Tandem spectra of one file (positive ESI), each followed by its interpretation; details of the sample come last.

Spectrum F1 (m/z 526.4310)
strong (>30%): 89.060 133.086
medium (5-30%): 81.071 [C6H9+] 85.102 [C6H13+] 87.045 [C4H7O2+] 95.086 [C7H11+] 100.076 107.086 [C8H11+] 109.102 [C8H13+] 131.086 [C10H11+] 144.066 149.096 [C10H13O+] 177.112 327.202 [C14H31O8+] 509.404 [C27H57O8+ (NH3 lost)]
weak (<5%): 83.086 [C6H11+] 105.070 [C8H9+] 159.117 [C12H15+]
Result: The ion is C27H60NO8+. Class: Organooxygen compounds. Eluted at 655 s.

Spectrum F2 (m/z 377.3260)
strong (>30%): 85.102 [C6H13+] 89.060 103.076 [C5H11O2+]
medium (5-30%): 81.071 [C6H9+] 83.086 [C6H11+] 87.081 [C5H11O+] 93.070 [C7H9+] 95.086 [C7H11+] 97.102 [C7H13+] 101.060 [C5H9O2+] 109.102 [C8H13+] 133.086 135.117 [C10H15+] 141.164 [C10H21+] 149.024 177.113 195.123 [C8H19O5+] 243.232 [C15H31O2+]
Result: Likely formula C21H44O5 ([M+H]+, ion C21H45O5+). Class: Organooxygen compounds. Eluted at 656 s.

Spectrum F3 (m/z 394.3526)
strong (>30%): 85.102 [C6H13+] 89.060 133.086 195.123 [C8H19O5+] 377.326 [C21H45O5+ (NH3 lost)]
medium (5-30%): 83.086 [C6H11+] 87.081 [C5H11O+] 97.102 [C7H13+] 99.117 [C7H15+] 103.076 [C5H11O2+] 107.071 [C4H11O3+] 117.091 [C6H13O2+] 141.164 [C10H21+] 151.097 [C6H15O4+] 177.112 243.232 301.273 394.348
Result: Likely formula C21H44O5 ([M+NH4]+, ion C21H48NO5+). Eluted at 657 s.
Chance of each structure for C21H44O5 [M+NH4]+: 2-[2-[2-(2-tridecoxyethoxy)ethoxy]ethoxy]ethanol, CCCCCCCCCCCCCOCCOCCOCCOCCO, p=27%; CCCCCCCCCCCCOCCCOCCOCCOCCO (in silico), p=4%; not listed, p=69%

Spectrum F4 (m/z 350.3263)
strong (>30%): 89.060 151.097 [C6H15O4+]
medium (5-30%): 85.102 [C6H13+] 87.045 [C4H7O2+] 107.071 [C4H11O3+] 131.107 [C7H15O2+] 133.086 333.301 [C19H41O4+ (NH3 lost)]
weak (<5%): 93.071 [C7H9+] 147.102 257.248 [C16H33O2+ (C3H11NO2 lost)]
Result: Likely formula C19H40O4 ([M+NH4]+, ion C19H44NO4+). Class: Organooxygen compounds. Eluted at 658 s.
Chance of each structure for C19H40O4 [M+NH4]+: 2-[2-(2-tridecoxyethoxy)ethoxy]ethanol, CCCCCCCCCCCCCOCCOCCOCCO, p=46%; 2-[2-[2-(11-methyldodecoxy)ethoxy]ethoxy]ethanol, CC(C)CCCCCCCCCCOCCOCCOCCO, p=5%; CCCCCCCCCCCCOCCCOCCOCCO (in silico), p=3%; not listed, p=46%

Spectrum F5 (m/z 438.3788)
strong (>30%): 89.060 133.086
medium (5-30%): 85.102 [C6H13+] 131.107 [C7H15O2+] 177.112 239.149 [C10H23O6+] 421.352 [C23H49O6+ (NH3 lost)]
weak (<5%): 83.086 87.045 97.102 103.076 151.096 195.123
Result: Likely formula C23H48O6 ([M+NH4]+, ion C23H52NO6+). Class: Organooxygen compounds. Eluted at 659 s.
Chance of each structure for C23H48O6 [M+NH4]+: 2-[2-[2-[2-(2-tridecoxyethoxy)ethoxy]ethoxy]ethoxy]ethanol, CCCCCCCCCCCCCOCCOCCOCCOCCOCCO, p=30%; not listed, p=70%

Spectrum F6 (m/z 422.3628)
strong (>30%): 140.107 [C8H14NO+] 158.118 [C8H16NO2+] 255.232
medium (5-30%): 95.086 [C7H11+] 97.102 [C7H13+] 127.112
weak (<5%): 81.071 [C6H9+] 89.060 109.102 [C8H13+] 122.097 123.081 342.185 344.202
Result: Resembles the [M+H]+ spectrum of FA 18:1 amide of gamma-aminobutyric acid (m/z 368.3159); the precursor differs by +C4H6. That gives C26H47NO3 ([M+H]+). Treat the relationship as a lead only. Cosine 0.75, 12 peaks. Eluted at 659 s.

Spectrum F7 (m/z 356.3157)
strong (>30%): 321.279 [C21H37O2+ (H2O + NH3 lost)]
medium (5-30%): 81.070 [C6H9+] 83.086 [C6H11+] 93.070 [C7H9+] 95.086 [C7H11+] 97.102 [C7H13+] 107.086 [C8H11+] 109.102 [C8H13+] 121.101 [C9H13+] 123.117 [C9H15+] 127.112 [C8H15O+] 133.101 [C10H13+] 135.117 [C10H15+] 175.148 [C13H19+] 212.201 [C13H26NO+] 228.196 [C13H26NO2+] 303.268 [C21H35O+ (2 H2O + NH3 lost)] 339.290 [C21H39O3+ (NH3 lost)]
Result: The ion is C21H42NO3+. Eluted at 660 s.

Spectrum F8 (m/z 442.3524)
strong (>30%): 93.055 [C3H9O3+] 95.050 [C6H7O+] 203.143 [C14H19O+] 221.154 [C14H21O2+]
medium (5-30%): 75.045 [C3H7O2+] 81.070 [C6H9+] 95.086 [C7H11+] 107.049 [C7H7O+] 109.101 [C8H13+] 113.060 [C6H9O2+] 119.086 [C9H11+] 121.101 [C9H13+] 145.101 [C11H13+] 147.080 [C10H11O+] 161.133 [C12H17+] 163.112 [C11H15O+] 185.133 [C14H17+] 229.180 [C13H25O3+]
Result: The ion is C25H48NO5+. Eluted at 661 s.

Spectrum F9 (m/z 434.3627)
strong (>30%): 154.123 [C9H16NO+] 172.133 [C9H18NO2+] 434.363 [C27H48NO3+ (precursor)]
medium (5-30%): 81.071 [C6H9+] 93.070 [C7H9+] 95.086 [C7H11+] 109.101 [C8H13+] 119.086 [C9H11+] 137.096 [C9H13O+] 156.138 [C9H18NO+] 199.133 [C11H19O3+] 398.342 [C27H44NO+ (2 H2O lost)] 399.325 [C27H43O2+ (H2O + NH3 lost)] 416.352 [C27H46NO2+ (H2O lost)]
weak (<5%): 107.086 111.118 121.101 [C9H13+] 133.101 [C10H13+]
Result: The ion is C27H48NO3+. Eluted at 662 s.

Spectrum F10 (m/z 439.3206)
strong (>30%): 353.247 [C24H33O2+ (C5H10O lost)] 439.321 [C29H43O3+ (precursor)]
medium (5-30%): 89.060 95.086 [C7H11+] 109.102 [C8H13+] 195.138 [C12H19O2+] 297.185 [C20H25O2+] 327.194
weak (<5%): 90.063 125.096 133.086 139.075 [C8H11O2+] 149.132 [C11H17+] 151.148 167.143 [C11H19O+] 213.127 [C15H17O+] 243.138 [C16H19O2+] 326.187
Result: The ion is C29H43O3+. Eluted at 666 s.

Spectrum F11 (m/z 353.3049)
strong (>30%): 81.070 [C6H9+] 95.086 [C7H11+] 109.101 [C8H13+] 121.101 [C9H13+] 135.117 [C10H15+] 317.284 [C22H37O+ (2 H2O lost)] 335.294 [C22H39O2+ (H2O lost)]
medium (5-30%): 79.055 [C6H7+] 83.086 [C6H11+] 93.070 [C7H9+] 97.065 [C6H9O+] 97.102 [C7H13+] 107.086 [C8H11+] 111.081 [C7H11O+] 123.117 [C9H15+] 133.101 [C10H13+] 149.132 [C11H17+] 163.148 [C12H19+]
Result: Level 3: related to FA 20:2, with +C2H4O (+44.0262 Da). Likely C22H40O3, observed as [M+H]+. Treat the relationship as a lead only. Eluted at 666 s.

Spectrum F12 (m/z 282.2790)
strong (>30%): 81.070 [C6H9+] 83.086 [C6H11+] 95.086 [C7H11+] 97.101 [C7H13+] 109.101 [C8H13+] 111.117 [C8H15+] 121.101 [C9H13+] 135.117 [C10H15+] 149.132 [C11H17+] 247.242 [C18H31+ (H2O + NH3 lost)] 265.252 [C18H33O+ (NH3 lost)] 282.279 [C18H36NO+ (precursor)]
medium (5-30%): 93.070 [C7H9+] 97.065 [C6H9O+] 100.076 [C5H10NO+] 107.086 [C8H11+] 111.081 [C7H11O+] 114.091 [C6H12NO+]
Result: The ion is C18H36NO+. Class: Fatty Acyls. May be an in-source fragment. Eluted at 667 s.

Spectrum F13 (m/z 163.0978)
strong (>30%): 81.045 [C4H5N2+ (C4H6N2 lost)] 122.071 [C6H8N3+ (C2H3N lost)] 136.087 [C7H10N3+ (HCN lost)] 163.098 [C8H11N4+ (precursor)]
medium (5-30%): 82.053 95.061 [C5H7N2+ (C3H4N2 lost)] 97.076 [C5H9N2+ (C3H2N2 lost)] 105.034 123.079 [C6H9N3+•] 140.082
weak (<5%): 121.076 [C7H9N2+ (CH2N2 lost)]
Result: The ion is C8H11N4+. Eluted at 667 s.

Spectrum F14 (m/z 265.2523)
strong (>30%): 81.070 [C6H9+] 83.086 [C6H11+] 95.086 [C7H11+] 97.102 [C7H13+] 109.102 [C8H13+] 135.117 [C10H15+] 247.242 [C18H31+ (H2O lost)] 265.252 [C18H33O+ (precursor)]
medium (5-30%): 79.055 [C6H7+] 93.070 [C7H9+] 97.065 [C6H9O+] 107.086 [C8H11+] 111.081 [C7H11O+] 111.117 [C8H15+] 121.101 [C9H13+] 123.117 [C9H15+] 149.133 [C11H17+] 163.148 [C12H19+]
Result: The ion is C18H33O+. Class: Fatty Acyls. Eluted at 668 s.

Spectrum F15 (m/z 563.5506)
strong (>30%): 83.086 [C6H11+] 97.102 [C7H13+] 247.242 [C18H31+] 282.279 [C18H36NO+]
medium (5-30%): 81.071 [C6H9+] 93.071 [C7H9+] 95.086 [C7H11+] 97.065 [C6H9O+] 100.076 [C5H10NO+] 107.086 [C8H11+] 109.102 [C8H13+] 111.081 [C7H11O+] 111.117 [C8H15+] 114.092 [C6H12NO+] 121.102 [C9H13+] 135.117 [C10H15+] 149.133 [C11H17+] 265.252
Result: The ion is C36H71N2O2+. Class: Fatty Acyls. Eluted at 670 s.

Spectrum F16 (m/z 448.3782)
strong (>30%): 85.065 [C5H9O+] 166.123 [C10H16NO+] 168.138 [C10H18NO+] 186.149 [C10H20NO2+] 199.133 [C11H19O3+]
medium (5-30%): 81.070 [C6H9+] 93.070 [C7H9+] 95.086 [C7H11+] 107.086 [C8H11+] 109.101 [C8H13+] 121.101 [C9H13+] 123.117 [C9H15+] 131.086 [C10H11+] 133.101 [C10H13+] 149.096 [C10H13O+] 151.112 [C10H15O+] 185.117 [C10H17O3+] 430.367
Result: Best ion formula, uncertain: C28H50NO3+. Eluted at 671 s.

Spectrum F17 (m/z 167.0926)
strong (>30%): 125.082 [C5H9N4+ (C2H2O lost)]
medium (5-30%): 109.076 [C6H9N2+ (CH2N2O lost)] 150.103 167.094 [C7H11N4O+ (precursor)]
weak (<5%): 124.087 126.103
Result: Likely formula C7H10N4O ([M+H]+, ion C7H11N4O+). Eluted at 672 s.
Chance of each structure for C7H10N4O [M+H]+: CC(=O)Nc1nc(C)nc(C)n1 (in silico), p=6%; CC(=O)Nc1nnc(C)c(C)n1 (in silico), p=5%; N-[6-(methylamino)pyrimidin-4-yl]acetamide, CNc1cc(NC(C)=O)ncn1, p=4%; not listed, p=85%

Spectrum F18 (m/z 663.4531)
strong (>30%): 383.141 [C22H24O4P+] 439.203 [C26H32O4P+] 495.265 [C30H40O4P+] 551.329 [C34H48O4P+] 607.391 [C38H56O4P+ (C4H8 lost)]
medium (5-30%): 327.078 663.450 [C42H64O4P+ (precursor)]
weak (<5%): 172.133 210.187
Result: Formula C42H63O4P, ion [M+H]+. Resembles Tris(2,4-di-tert-butylphenyl)phosphate (CC(C)(C)c1ccc(OP(=O)(Oc2ccc(C(C)(C)C)cc2C(C)(C)C)Oc2ccc(C(C)(C)C)cc2C(C)(C)C)c(C(C)(C)C)c1) but not peak for peak; possibly an isomer. (Organic phosphoric acids and derivatives). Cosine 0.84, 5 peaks. Eluted at 674 s.

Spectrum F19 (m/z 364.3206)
strong (>30%): 82.066 [C5H8N+] 100.076 [C5H10NO+]
medium (5-30%): 83.050 [C5H7O+] 89.060
weak (<5%): 151.097
Result: The ion is C23H42NO2+. Eluted at 675 s.

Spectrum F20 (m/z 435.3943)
strong (>30%): 154.123 [C9H16NO+] 171.149 [C9H19N2O+]
medium (5-30%): 109.102 [C8H13+]
Result: The ion is C27H51N2O2+. Eluted at 676 s.

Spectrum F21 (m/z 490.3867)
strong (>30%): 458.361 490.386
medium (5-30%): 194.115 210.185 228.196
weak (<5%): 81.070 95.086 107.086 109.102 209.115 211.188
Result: No confident match or formula. Eluted at 679 s.

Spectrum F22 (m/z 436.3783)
strong (>30%): 154.123 [C9H16NO+] 172.133 [C9H18NO2+]
medium (5-30%): 109.101 [C8H13+] 137.096
weak (<5%): 95.086 [C7H11+] 119.086 418.368
Result: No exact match. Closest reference: FA 18:1 amide of gamma-aminobutyric acid ([M+H]+ 368.3159), shifted by +68.0626 (+C5H8). Formula C27H49NO3, [M+H]+. The link is tentative. Eluted at 682 s.

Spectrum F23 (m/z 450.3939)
strong (>30%): 107.086 [C8H11+] 283.263 [C18H35O2+]
medium (5-30%): 93.070 [C7H9+] 123.117 [C9H15+] 133.101 [C10H13+] 151.112 [C10H15O+] 168.138 [C10H18NO+] 186.149 [C10H20NO2+]
weak (<5%): 81.070 95.086 169.122 [C10H17O2+] 169.142
Result: The ion is C28H52NO3+. Eluted at 682 s.

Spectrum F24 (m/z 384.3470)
strong (>30%): 97.102 [C7H13+] 321.315 [C22H41O+ (CH5NO2 lost)] 338.342 [C22H44NO+ (CH2O2 lost)]
medium (5-30%): 81.070 [C6H9+] 83.086 [C6H11+] 93.070 [C7H9+] 95.086 [C7H11+] 97.065 [C6H9O+] 107.086 [C8H11+] 109.101 [C8H13+] 111.081 [C7H11O+] 111.117 [C8H15+] 114.092 [C6H12NO+] 121.101 [C9H13+] 123.117 [C9H15+] 135.117 [C10H15+] 149.133 [C11H17+] 303.305 [C22H39+ (CH7NO3 lost)]
Result: Likely formula C23H45NO3 ([M+H]+, ion C23H46NO3+). Eluted at 686 s.
Chance of each structure for C23H45NO3 [M+H]+: 23-amino-23-oxotricosanoic acid, NC(=O)CCCCCCCCCCCCCCCCCCCCCC(=O)O, p=14%; not listed, p=86%

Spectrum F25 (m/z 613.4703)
strong (>30%): 154.123 [C9H16NO+] 172.133 [C9H18NO2+]
medium (5-30%): 109.102 [C8H13+]
weak (<5%): 314.189 [C16H29NO3P+] 332.198 418.369
Result: Level 4: C34H65N2O5P | [M+H]+. Eluted at 688 s.

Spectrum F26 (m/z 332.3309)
strong (>30%): 91.055 [C7H7+] 240.269 [C16H34N+ (C7H8 lost)] 332.331 [C23H42N+ (precursor)]
weak (<5%): 119.086 [C9H11+] 154.122 172.134
Result: The ion is C23H42N+. Class: Benzene and substituted derivatives. Eluted at 689 s.

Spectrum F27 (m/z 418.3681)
strong (>30%): 93.070 [C7H9+] 119.086 [C9H11+] 136.112 [C9H14N+] 154.123 [C9H16NO+]
medium (5-30%): 81.071 [C6H9+] 91.055 [C7H7+] 95.086 [C7H11+] 109.101 [C8H13+] 110.097 [C7H12N+] 111.081 [C7H11O+] 137.096 [C9H13O+] 153.138 156.139 [C9H18NO+] 282.279 [C18H36NO+] 418.369 [C27H48NO2+ (precursor)]
weak (<5%): 83.086 [C6H11+] 121.101 [C9H13+] 265.253 [C18H33O+]
Result: Best ion formula, uncertain: C27H48NO2+. Eluted at 693 s.

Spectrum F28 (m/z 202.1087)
strong (>30%): 161.082 [C8H9N4+ (C2H3N lost)] 202.109 [C10H12N5+ (precursor)]
medium (5-30%): 79.030 [C4H3N2+] 93.045 [C5H5N2+] 120.056 [C6H6N3+ (C4H6N2 lost)] 121.064 134.071 [C7H8N3+ (C3H4N2 lost)] 179.007 179.093
weak (<5%): 95.061 [C5H7N2+] 119.061 136.087 162.090 175.098 [C9H11N4+ (HCN lost)] 178.989
Result: The ion is C10H12N5+. Eluted at 696 s.

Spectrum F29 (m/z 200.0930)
strong (>30%): 118.040 [C6H4N3+ (C4H6N2 lost)] 136.051 159.067 [C8H7N4+ (C2H3N lost)] 160.074 [C8H8N4+•] 177.008 182.154 200.093 [C10H10N5+ (precursor)]
medium (5-30%): 81.071 95.086 109.040 120.056 [C6H6N3+ (C4H4N2 lost)] 122.071 [C6H8N3+ (C4H2N2 lost)] 132.056 [C7H6N3+ (C3H4N2 lost)] 133.064 [C7H7N3+•] 158.998 173.082 [C9H9N4+ (HCN lost)]
weak (<5%): 85.065 147.116
Result: The ion is C10H10N5+. Eluted at 697 s.

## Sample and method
Source given for the study: environmental samples
Acquired on: Q Exactive
Preparation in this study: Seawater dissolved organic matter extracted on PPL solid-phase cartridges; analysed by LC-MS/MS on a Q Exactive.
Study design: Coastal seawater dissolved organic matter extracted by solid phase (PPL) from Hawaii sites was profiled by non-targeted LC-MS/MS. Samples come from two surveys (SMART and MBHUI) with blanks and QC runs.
Setting: coastal survey (MBHUI)
Extract: PPL solid phase extraction
Material: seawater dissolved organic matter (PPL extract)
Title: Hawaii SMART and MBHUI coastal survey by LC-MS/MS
